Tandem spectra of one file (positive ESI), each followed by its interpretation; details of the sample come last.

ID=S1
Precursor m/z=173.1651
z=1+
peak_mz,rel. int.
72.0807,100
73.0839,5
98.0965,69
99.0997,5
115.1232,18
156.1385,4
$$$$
C9H21N2O+; most likely C9H20N2O as [M+H]+. No structure assigned. RT = 1.2 min.
Peaks: 72.0807 C4H10N+; 98.0965 C6H12N+ loss of C3H9NO; 115.1232 C6H15N2+ loss of C3H6O; 156.1385 C9H18NO+ loss of NH3
Chance of each structure for C9H20N2O [M+H]+: CC(=O)CC(C)NCCCCN 20%; none of these 80%

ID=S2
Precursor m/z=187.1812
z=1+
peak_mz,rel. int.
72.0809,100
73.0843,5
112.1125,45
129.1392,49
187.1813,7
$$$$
C10H23N2O+; most likely C10H22N2O as [M+H]+. No structure assigned. RT = 1.2 min.
Peaks: 72.0809 C4H10N+; 112.1125 C7H14N+ loss of C3H9NO; 129.1392 C7H17N2+ loss of C3H6O; 187.1813 C10H23N2O+ (precursor)

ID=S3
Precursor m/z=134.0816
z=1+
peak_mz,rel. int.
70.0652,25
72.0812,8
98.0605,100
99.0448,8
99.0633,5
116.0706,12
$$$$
C5H12NO3+; most likely C5H11NO3 as [M+H]+. No structure assigned. RT = 1.2 min.
Peaks: 70.0652 C4H8N+ loss of CH2O2 + H2O; 72.0812 C4H10N+ loss of CH2O3; 98.0605 C5H8NO+ loss of 2 H2O; 99.0448 C5H7O2+ loss of H2O + NH3; 116.0706 C5H10NO2+ loss of H2O

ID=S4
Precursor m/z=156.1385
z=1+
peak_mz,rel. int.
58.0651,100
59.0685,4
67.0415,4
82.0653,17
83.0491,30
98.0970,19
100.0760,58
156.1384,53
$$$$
Ion formula C9H18NO+; adduct and structure open. RT = 1.4 min.
Peaks: 58.0651 C3H8N+ loss of C6H10O; 82.0653 C5H8N+ loss of C4H10O; 83.0491 C5H7O+ loss of C4H11N; 98.0970 C6H12N+ loss of C3H6O; 100.0760 C5H10NO+ loss of C4H8; 156.1384 C9H18NO+ (precursor)

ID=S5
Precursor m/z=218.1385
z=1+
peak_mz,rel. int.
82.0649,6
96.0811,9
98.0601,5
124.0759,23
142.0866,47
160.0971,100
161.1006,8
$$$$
Ion formula C10H20NO4+; adduct and structure open. RT = 1.9 min.
Peaks: 82.0649 C5H8N+; 96.0811 C6H10N+; 98.0601 C5H8NO+; 124.0759 C7H10NO+ loss of C3H10O3; 142.0866 C7H12NO2+ loss of C3H8O2; 160.0971 C7H14NO3+ loss of C3H6O

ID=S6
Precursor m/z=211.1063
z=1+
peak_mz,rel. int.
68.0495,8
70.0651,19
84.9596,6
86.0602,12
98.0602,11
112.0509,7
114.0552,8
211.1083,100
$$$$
C10H15N2O3+; most likely C10H14N2O3 as [M+H]+. No structure assigned. Likely class: Carboxylic acids and derivatives. RT = 4.7 min.
Peaks: 68.0495 C4H6N+; 70.0651 C4H8N+; 86.0602 C4H8NO+; 98.0602 C5H8NO+; 114.0552 C5H8NO2+ loss of C5H7NO; 211.1083 C10H15N2O3+ (precursor)
Chance of each structure for C10H14N2O3 [M+H]+: Cyclic-Pro-hyp, O=C1C2CC(O)CN2C(=O)C2CCCN12 47%; none of these 53%

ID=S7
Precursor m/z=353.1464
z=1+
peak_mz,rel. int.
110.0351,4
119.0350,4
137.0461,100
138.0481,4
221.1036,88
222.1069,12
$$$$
C15H21N4O6+; most likely C15H20N4O6 as [M+H]+. No structure assigned. Likely class: Purine nucleosides. RT = 6.6 min.
Peaks: 110.0351 C4H4N3O+; 119.0350 C5H3N4+; 137.0461 C5H5N4O+; 221.1036 C10H13N4O2+

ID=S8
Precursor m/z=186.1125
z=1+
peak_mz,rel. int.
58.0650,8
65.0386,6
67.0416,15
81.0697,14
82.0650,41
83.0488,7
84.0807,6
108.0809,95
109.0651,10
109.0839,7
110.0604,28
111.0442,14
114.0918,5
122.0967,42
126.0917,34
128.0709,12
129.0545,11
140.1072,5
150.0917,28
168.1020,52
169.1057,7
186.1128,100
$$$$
Ion formula C9H16NO3+; adduct and structure open. RT = 6.9 min.
Peaks: 58.0650 C3H8N+; 65.0386 C5H5+; 81.0697 C6H9+; 82.0650 C5H8N+; 83.0488 C5H7O+; 84.0807 C5H10N+; 108.0809 C7H10N+ loss of C2H6O3; 109.0651 C7H9O+ loss of C2H7NO2; 110.0604 C6H8NO+ loss of C3H8O2; 111.0442 C6H7O2+ loss of C3H9NO; 114.0918 C6H12NO+ loss of C3H4O2; 122.0967 C8H12N+ loss of CH2O2 + H2O; 126.0917 C7H12NO+ loss of C2H4O2; 128.0709 C6H10NO2+ loss of C3H6O; 129.0545 C6H9O3+ loss of C3H7N; 140.1072 C8H14NO+ loss of CH2O2; 150.0917 C9H12NO+ loss of 2 H2O; 168.1020 C9H14NO2+ loss of H2O; 186.1128 C9H16NO3+ (precursor)

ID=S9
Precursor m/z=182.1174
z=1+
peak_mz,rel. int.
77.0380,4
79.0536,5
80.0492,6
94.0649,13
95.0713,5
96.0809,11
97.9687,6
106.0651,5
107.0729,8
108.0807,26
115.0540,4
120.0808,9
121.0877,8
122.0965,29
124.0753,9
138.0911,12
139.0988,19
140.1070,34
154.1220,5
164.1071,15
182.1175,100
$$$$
C10H16NO2+; most likely C10H15NO2 as [M+H]+. No structure assigned. RT = 8.0 min.
Peaks: 77.0380 C6H5+; 79.0536 C6H7+; 80.0492 C5H6N+; 94.0649 C6H8N+ loss of C4H8O2; 96.0809 C6H10N+ loss of C4H6O2; 106.0651 C7H8N+ loss of C3H8O2; 107.0729 C7H9N+•; 108.0807 C7H10N+ loss of C3H6O2; 115.0540 C9H7+ loss of CH9NO2; 120.0808 C8H10N+ loss of C2H6O2; 122.0965 C8H12N+ loss of C2H4O2; 124.0753 C7H10NO+ loss of C3H6O; 138.0911 C8H12NO+ loss of C2H4O; 140.1070 C8H14NO+ loss of C2H2O; 154.1220 C9H16NO+ loss of CO; 164.1071 C10H14NO+ loss of H2O; 182.1175 C10H16NO2+ (precursor)

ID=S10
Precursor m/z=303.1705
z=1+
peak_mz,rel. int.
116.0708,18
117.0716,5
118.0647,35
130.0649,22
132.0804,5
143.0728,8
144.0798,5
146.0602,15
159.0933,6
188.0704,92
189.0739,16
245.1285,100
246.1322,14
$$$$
C17H23N2O3+; most likely C17H22N2O3 as [M+H]+. No structure assigned. Likely class: Carboxylic acids and derivatives. RT = 8.0 min.
Peaks: 116.0708 C5H10NO2+; 118.0647 C8H8N+; 130.0649 C9H8N+; 132.0804 C9H10N+; 146.0602 C9H8NO+; 188.0704 C11H10NO2+; 245.1285 C14H17N2O2+ loss of C3H6O

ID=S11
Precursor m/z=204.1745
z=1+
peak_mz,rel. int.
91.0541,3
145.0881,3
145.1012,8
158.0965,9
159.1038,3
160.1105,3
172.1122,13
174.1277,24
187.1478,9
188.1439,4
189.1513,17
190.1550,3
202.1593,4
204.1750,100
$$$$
Ion formula C14H22N+; adduct and structure open. RT = 9.1 min.
Peaks: 91.0541 C7H7+; 145.1012 C11H13+ loss of C3H9N; 174.1277 C12H16N+ loss of C2H6; 187.1478 C14H19+ loss of NH3; 188.1439 C13H18N+ loss of CH4; 189.1513 C13H19N+•; 204.1750 C14H22N+ (precursor)

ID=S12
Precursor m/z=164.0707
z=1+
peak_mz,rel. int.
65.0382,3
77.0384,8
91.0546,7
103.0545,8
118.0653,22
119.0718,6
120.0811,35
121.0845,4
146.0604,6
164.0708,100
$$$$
Ion formula C9H10NO2+; adduct and structure open. RT = 9.3 min.
Peaks: 65.0382 C5H5+ loss of C4H5NO2; 77.0384 C6H5+ loss of C3H5NO2; 91.0546 C7H7+ loss of C2H3NO2; 103.0545 C8H7+ loss of CH3NO2; 118.0653 C8H8N+ loss of CH2O2; 120.0811 C8H10N+ loss of CO2; 146.0604 C9H8NO+ loss of H2O; 164.0708 C9H10NO2+ (precursor)

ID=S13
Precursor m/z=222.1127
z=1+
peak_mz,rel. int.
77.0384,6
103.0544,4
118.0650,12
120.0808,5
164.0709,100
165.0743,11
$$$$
C12H16NO3+; most likely C12H15NO3 as [M+H]+. No structure assigned. RT = 9.3 min.
Peaks: 77.0384 C6H5+; 103.0544 C8H7+; 118.0650 C8H8N+; 120.0808 C8H10N+; 164.0709 C9H10NO2+ loss of C3H6O
Chance of each structure for C12H15NO3 [M+H]+: CC(=O)CC(C)Nc1ccc(C(=O)O)cc1 (in silico) 12%; none of these 88%

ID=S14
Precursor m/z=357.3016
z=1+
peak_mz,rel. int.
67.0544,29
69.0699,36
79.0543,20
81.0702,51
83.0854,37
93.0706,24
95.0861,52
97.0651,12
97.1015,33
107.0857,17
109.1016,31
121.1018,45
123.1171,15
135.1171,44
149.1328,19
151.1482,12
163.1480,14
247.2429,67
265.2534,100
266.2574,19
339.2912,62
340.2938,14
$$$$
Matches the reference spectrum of MG 18:1: C21H40O4, ion [M+H]+. Compound class: monoacylglycerol. RT = 17.2 min.
Peaks: 67.0544 C5H7+; 69.0699 C5H9+; 79.0543 C6H7+; 81.0702 C6H9+; 83.0854 C6H11+; 93.0706 C7H9+; 95.0861 C7H11+; 97.0651 C6H9O+; 97.1015 C7H13+; 107.0857 C8H11+; 109.1016 C8H13+; 121.1018 C9H13+; 123.1171 C9H15+; 135.1171 C10H15+; 149.1328 C11H17+; 151.1482 C11H19+; 163.1480 C12H19+; 247.2429 C18H31+; 265.2534 C18H33O+ loss of C3H8O3; 339.2912 C21H39O3+ loss of H2O

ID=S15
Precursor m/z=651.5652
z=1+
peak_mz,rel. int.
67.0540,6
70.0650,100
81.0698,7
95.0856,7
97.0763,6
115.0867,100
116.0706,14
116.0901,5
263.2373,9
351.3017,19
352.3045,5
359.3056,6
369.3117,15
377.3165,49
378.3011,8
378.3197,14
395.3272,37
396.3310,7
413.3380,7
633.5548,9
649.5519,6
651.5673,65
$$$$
C39H75N2O5+; most likely C39H74N2O5 as [M+H]+. No structure assigned. Likely class: Carboxylic acids and derivatives. RT = 27.4 min.
Peaks: 67.0540 C5H7+; 70.0650 C4H8N+; 81.0698 C6H9+; 95.0856 C7H11+; 97.0763 C5H9N2+; 115.0867 C5H11N2O+; 116.0706 C5H10NO2+; 263.2373 C18H31O+; 351.3017 C21H39N2O2+; 369.3117 C21H41N2O3+; 377.3165 C23H41N2O2+; 378.3011 C23H40NO3+; 395.3272 C23H43N2O3+; 413.3380 C23H45N2O4+; 633.5548 C39H73N2O4+ loss of H2O; 651.5673 C39H75N2O5+ (precursor)
Chance of each structure for C39H74N2O5 [M+H]+: CCCCCCC=CCCCCCCCC(CC(=O)NC(CCCN)C(=O)O)OC(=O)CCCCCCCCCCCCCCC (in silico) 13%; CCCCCCCCC=CC(CCCCCCC(=O)NC(CCCN)C(=O)O)OC(=O)CCCCCCCCCCCCCCC 6%; none of these 81%

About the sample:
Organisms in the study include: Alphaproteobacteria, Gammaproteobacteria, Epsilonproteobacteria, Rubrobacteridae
Instrument: maXis
Preparation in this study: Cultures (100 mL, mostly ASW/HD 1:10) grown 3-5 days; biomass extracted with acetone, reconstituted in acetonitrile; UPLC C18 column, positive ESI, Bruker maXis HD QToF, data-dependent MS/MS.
Sample: extract: acetone extract of biomass; material: bacterial cells; method: C18 reversed phase, positive ESI, maXis QToF
Data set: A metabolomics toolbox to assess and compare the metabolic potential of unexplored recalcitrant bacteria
